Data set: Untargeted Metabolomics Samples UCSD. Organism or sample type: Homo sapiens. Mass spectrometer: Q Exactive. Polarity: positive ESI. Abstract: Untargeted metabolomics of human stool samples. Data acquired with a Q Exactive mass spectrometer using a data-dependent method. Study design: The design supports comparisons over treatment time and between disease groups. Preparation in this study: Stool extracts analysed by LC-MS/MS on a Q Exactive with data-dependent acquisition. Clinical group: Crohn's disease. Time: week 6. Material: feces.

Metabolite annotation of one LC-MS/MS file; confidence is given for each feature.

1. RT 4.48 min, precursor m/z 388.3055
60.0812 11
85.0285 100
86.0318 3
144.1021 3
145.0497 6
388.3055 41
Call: [M+H]+ of CAR 14:0;O, C21H41NO5 (rule-based lipid annotation).
Assigned peaks: 388.3055 C21H42NO5+ precursor; 145.0497 C6H9O4+; 85.0285 C4H5O2+; 60.0812 C3H10N+

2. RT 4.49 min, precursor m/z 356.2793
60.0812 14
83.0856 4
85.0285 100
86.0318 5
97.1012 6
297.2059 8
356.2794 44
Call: acylcarnitine; CAR 13:1; C20H37NO4; [M+H]+. Double-bond position and branching are not determined.
Assigned peaks: 356.2794 C20H38NO4+ precursor; 297.2059 C17H29O4+ (loss of C3H9N); 97.1012 C7H13+; 85.0285 C4H5O2+; 60.0812 C3H10N+

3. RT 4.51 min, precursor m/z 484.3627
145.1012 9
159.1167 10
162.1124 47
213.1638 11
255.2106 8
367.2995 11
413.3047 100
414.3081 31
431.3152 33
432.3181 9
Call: Composition C27H50NO6+; not identified further. Likely class: Steroids and steroid derivatives. Confidence 0.99.
Assigned peaks: 431.3152 C27H43O4+ (loss of 2 H2O + NH3); 413.3047 C27H41O3+ (loss of H9NO3); 367.2995 C26H39O+ (loss of CH11NO5); 255.2106 C19H27+; 213.1638 C16H21+; 162.1124 C7H16NO3+; 159.1167 C12H15+; 145.1012 C11H13+

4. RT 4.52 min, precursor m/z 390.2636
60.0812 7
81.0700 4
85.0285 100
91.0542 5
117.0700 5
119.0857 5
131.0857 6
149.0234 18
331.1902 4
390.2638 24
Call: Composition C23H36NO4+; not identified further. Confidence 0.99.
Assigned peaks: 390.2638 C23H36NO4+ precursor; 331.1902 C20H27O4+ (loss of C3H9N); 149.0234 C8H5O3+; 131.0857 C10H11+; 119.0857 C9H11+; 117.0700 C9H9+; 91.0542 C7H7+; 85.0285 C4H5O2+; 81.0700 C6H9+; 60.0812 C3H10N+

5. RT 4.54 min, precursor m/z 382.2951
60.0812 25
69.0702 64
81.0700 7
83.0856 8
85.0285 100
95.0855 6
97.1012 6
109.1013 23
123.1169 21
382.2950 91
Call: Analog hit: CAR 18:2 | [M+H]+ | delta -42.0470 | -C3H6. That gives C22H39NO4 ([M+H]+). Most simply C3H6 fewer (shorter chain), position undetermined. The link is tentative.
Assigned peaks: 382.2950 C22H40NO4+ precursor; 123.1169 C9H15+; 109.1013 C8H13+; 97.1012 C7H13+; 95.0855 C7H11+; 85.0285 C4H5O2+; 83.0856 C6H11+; 81.0700 C6H9+; 69.0702 C5H9+; 60.0812 C3H10N+

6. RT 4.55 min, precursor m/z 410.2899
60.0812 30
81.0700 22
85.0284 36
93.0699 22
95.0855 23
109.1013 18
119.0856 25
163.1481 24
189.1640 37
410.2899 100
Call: acylcarnitine; CAR 16:3;O; C23H39NO5; [M+H]+. The places of the oxygens and of any double bond are not determined.
Assigned peaks: 410.2899 C23H40NO5+ precursor; 189.1640 C14H21+; 163.1481 C12H19+; 119.0856 C9H11+; 109.1013 C8H13+; 95.0855 C7H11+; 93.0699 C7H9+; 85.0284 C4H5O2+; 81.0700 C6H9+; 60.0812 C3H10N+

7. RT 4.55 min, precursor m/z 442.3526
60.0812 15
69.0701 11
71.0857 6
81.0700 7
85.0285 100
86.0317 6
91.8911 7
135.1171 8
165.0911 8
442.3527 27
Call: Fragments are those of a acylcarnitine. Mass fits CAR 18:1;O, C25H47NO5, as [M+H]+. Only the carbons, unsaturation and extra oxygens of the chain are known.
Assigned peaks: 442.3527 C25H48NO5+ precursor; 165.0911 C10H13O2+; 135.1171 C10H15+; 85.0285 C4H5O2+; 81.0700 C6H9+; 71.0857 C5H11+; 69.0701 C5H9+; 60.0812 C3H10N+

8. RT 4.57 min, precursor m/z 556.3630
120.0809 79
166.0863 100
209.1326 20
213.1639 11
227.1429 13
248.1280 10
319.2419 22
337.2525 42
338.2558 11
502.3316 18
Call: Phe-CA, C33H49NO6, [M+H]+, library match (level 2). SMILES CC(CCC(=O)NC(Cc1ccccc1)C(=O)O)C1CCC2C3C(O)CC4CC(O)CCC4(C)C3CC(O)C12C.
Assigned peaks: 502.3316 C33H44NO3+ (loss of 3 H2O); 337.2525 C24H33O+; 319.2419 C24H31+; 248.1280 C14H18NO3+ (*C(C)CCC(=O)NC(Cc1ccccc1)C(=O)O); 227.1429 C16H19O+; 213.1639 C16H21+; 209.1326 C16H17+; 166.0863 C9H12NO2+ (*NC(Cc1ccccc1)C(=O)O); 120.0809 C8H10N+ phenylalanine immonium

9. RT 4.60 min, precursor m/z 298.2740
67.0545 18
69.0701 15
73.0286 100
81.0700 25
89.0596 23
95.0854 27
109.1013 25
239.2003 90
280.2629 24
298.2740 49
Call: Composition C18H36NO2+; not identified further. Confidence 0.96.
Assigned peaks: 298.2740 C18H36NO2+ precursor; 280.2629 C18H34NO+ (loss of H2O); 239.2003 C15H27O2+ (loss of C3H9N); 109.1013 C8H13+ (loss of C10H23NO2); 95.0854 C7H11+; 81.0700 C6H9+; 73.0286 C3H5O2+; 69.0701 C5H9+; 67.0545 C5H7+

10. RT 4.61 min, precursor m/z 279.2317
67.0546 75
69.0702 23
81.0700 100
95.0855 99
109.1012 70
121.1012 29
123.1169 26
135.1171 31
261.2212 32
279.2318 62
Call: Composition C18H31O2+; not identified further. Confidence 1.00.
Assigned peaks: 279.2318 C18H31O2+ precursor; 261.2212 C18H29O+ (loss of H2O); 135.1171 C10H15+ (loss of C8H16O2); 123.1169 C9H15+ (loss of C9H16O2); 121.1012 C9H13+ (loss of C9H18O2); 109.1012 C8H13+ (loss of C10H18O2); 95.0855 C7H11+ (loss of C11H20O2); 81.0700 C6H9+ (loss of C12H22O2); 69.0702 C5H9+; 67.0546 C5H7+

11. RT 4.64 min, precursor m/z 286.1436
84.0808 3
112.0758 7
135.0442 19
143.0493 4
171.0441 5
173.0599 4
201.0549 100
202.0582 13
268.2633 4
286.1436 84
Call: Level 2: Piperine | C17H19NO3 | [M+H]+ | O=C(C=CC=Cc1ccc2c(c1)OCO2)N1CCCCC1.
Assigned peaks: 286.1436 C17H20NO3+ precursor; 201.0549 C12H9O3+ (*C(=O)C=CC=Cc1ccc2c(c1)OCO2); 173.0599 C11H9O2+ (*C=CC=Cc1ccc2c(c1)OCO2); 171.0441 C11H7O2+ (loss of C6H13NO); 143.0493 C10H7O+ (loss of C7H13NO2); 135.0442 C8H7O2+ (loss of C9H13NO); 112.0758 C6H10NO+ (*C(=O)N1CCCCC1); 84.0808 C5H10N+ tetrahydropyridinium (piperidine type)

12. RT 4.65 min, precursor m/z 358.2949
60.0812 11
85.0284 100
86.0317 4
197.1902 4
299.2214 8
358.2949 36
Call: Fragments are those of a acylcarnitine. Mass fits CAR 13:0, C20H39NO4, as [M+H]+.
Assigned peaks: 358.2949 C20H40NO4+ precursor; 299.2214 C17H31O4+ (loss of C3H9N); 197.1902 C13H25O+ (loss of C7H15NO3); 85.0284 C4H5O2+; 60.0812 C3H10N+

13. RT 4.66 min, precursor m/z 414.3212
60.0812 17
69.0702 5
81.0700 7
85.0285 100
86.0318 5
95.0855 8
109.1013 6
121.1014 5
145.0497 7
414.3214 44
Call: Fragments are those of a acylcarnitine. Mass fits CAR 16:1;O, C23H43NO5, as [M+H]+. The places of the oxygens and of any double bond are not determined.
Assigned peaks: 414.3214 C23H44NO5+ precursor; 145.0497 C6H9O4+; 121.1014 C9H13+; 109.1013 C8H13+; 95.0855 C7H11+; 85.0285 C4H5O2+; 81.0700 C6H9+; 69.0702 C5H9+; 60.0812 C3H10N+

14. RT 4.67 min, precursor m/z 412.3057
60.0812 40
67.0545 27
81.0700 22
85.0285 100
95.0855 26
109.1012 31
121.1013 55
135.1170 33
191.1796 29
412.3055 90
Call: Level 3: CAR 16:2;O | C23H41NO5 | [M+H]+. Only the carbons, unsaturation and extra oxygens of the chain are known.
Assigned peaks: 412.3055 C23H42NO5+ precursor; 191.1796 C14H23+; 135.1170 C10H15+; 121.1013 C9H13+; 109.1012 C8H13+; 95.0855 C7H11+; 85.0285 C4H5O2+; 81.0700 C6H9+; 67.0545 C5H7+; 60.0812 C3H10N+

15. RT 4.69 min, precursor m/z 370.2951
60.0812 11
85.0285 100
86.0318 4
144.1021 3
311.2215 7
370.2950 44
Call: Lipid: CAR 14:1 (C21H39NO4, [M+H]+).
Assigned peaks: 370.2950 C21H40NO4+ precursor; 311.2215 C18H31O4+ (loss of C3H9N); 85.0285 C4H5O2+; 60.0812 C3H10N+

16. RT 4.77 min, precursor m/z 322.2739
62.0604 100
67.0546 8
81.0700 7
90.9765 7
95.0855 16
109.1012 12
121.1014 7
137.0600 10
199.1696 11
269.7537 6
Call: N-acylethanolamine; NAE 18:3; C20H35NO2; [M+H]+.
Assigned peaks: 199.1696 C12H23O2+ (loss of C8H13N); 137.0600 C8H9O2+ (loss of C12H27N); 121.1014 C9H13+; 109.1012 C8H13+; 95.0855 C7H11+; 81.0700 C6H9+; 67.0546 C5H7+; 62.0604 C2H8NO+

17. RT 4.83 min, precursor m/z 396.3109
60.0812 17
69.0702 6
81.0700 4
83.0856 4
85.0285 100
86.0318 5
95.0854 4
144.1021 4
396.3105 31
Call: CAR 16:2, C23H41NO4, [M+H]+; acylcarnitine by its class-specific fragments. The chain is known only by its carbons and double bonds.
Assigned peaks: 396.3105 C23H42NO4+ precursor; 95.0854 C7H11+; 85.0285 C4H5O2+; 69.0702 C5H9+; 60.0812 C3H10N+

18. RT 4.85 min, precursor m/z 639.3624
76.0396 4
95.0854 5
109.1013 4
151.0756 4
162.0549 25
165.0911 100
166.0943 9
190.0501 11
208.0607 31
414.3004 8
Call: Unassigned.

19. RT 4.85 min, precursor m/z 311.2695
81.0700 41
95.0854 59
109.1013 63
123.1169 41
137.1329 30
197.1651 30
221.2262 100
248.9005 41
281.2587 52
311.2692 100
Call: Composition C18H35N2O2+; not identified further. Confidence 0.96.
Assigned peaks: 311.2692 C18H35N2O2+ precursor; 281.2587 C17H33N2O+ (loss of CH2O); 221.2262 C16H29+ (loss of C2H6N2O2); 197.1651 C11H21N2O+ (loss of C7H14O); 137.1329 C10H17+ (loss of C8H18N2O2); 123.1169 C9H15+ (loss of C9H20N2O2); 109.1013 C8H13+; 95.0854 C7H11+; 81.0700 C6H9+

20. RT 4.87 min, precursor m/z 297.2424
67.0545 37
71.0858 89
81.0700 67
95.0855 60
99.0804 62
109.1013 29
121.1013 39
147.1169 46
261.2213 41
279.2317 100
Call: Composition C18H33O3+; not identified further. Confidence 1.00.
Assigned peaks: 279.2317 C18H31O2+ (loss of H2O); 261.2213 C18H29O+ (loss of 2 H2O); 147.1169 C11H15+ (loss of C7H18O3); 121.1013 C9H13+ (loss of C9H20O3); 109.1013 C8H13+ (loss of C10H20O3); 99.0804 C6H11O+ (loss of C12H22O2); 95.0855 C7H11+; 81.0700 C6H9+; 71.0858 C5H11+; 67.0545 C5H7+
